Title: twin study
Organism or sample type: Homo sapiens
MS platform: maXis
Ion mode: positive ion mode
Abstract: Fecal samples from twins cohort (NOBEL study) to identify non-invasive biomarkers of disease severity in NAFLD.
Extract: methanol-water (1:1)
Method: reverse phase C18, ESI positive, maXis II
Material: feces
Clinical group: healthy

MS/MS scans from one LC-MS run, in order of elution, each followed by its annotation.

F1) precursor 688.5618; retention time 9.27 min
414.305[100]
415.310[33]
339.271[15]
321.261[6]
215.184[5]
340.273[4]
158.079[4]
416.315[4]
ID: Unknown.

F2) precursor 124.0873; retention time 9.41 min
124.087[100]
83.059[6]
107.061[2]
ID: Composition C6H10N3+; not identified further.
Fragment ions: 83.059 C4H7N2+ (loss of C2H3N) | 107.061 C6H7N2+ (loss of NH3) | 124.087 C6H10N3+ precursor

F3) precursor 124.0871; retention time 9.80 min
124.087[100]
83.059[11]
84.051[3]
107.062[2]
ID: Composition C6H10N3+; not identified further.
Fragment ions: 83.059 C4H7N2+ (loss of C2H3N) | 124.087 C6H10N3+ precursor

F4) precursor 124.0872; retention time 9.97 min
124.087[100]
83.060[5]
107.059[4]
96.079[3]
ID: Composition C6H10N3+; not identified further.
Fragment ions: 83.060 C4H7N2+ (loss of C2H3N) | 107.059 C6H7N2+ (loss of NH3) | 124.087 C6H10N3+ precursor

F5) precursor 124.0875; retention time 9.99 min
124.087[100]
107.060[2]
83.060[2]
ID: Composition C6H10N3+; not identified further.
Fragment ions: 83.060 C4H7N2+ (loss of C2H3N) | 107.060 C6H7N2+ (loss of NH3) | 124.087 C6H10N3+ precursor
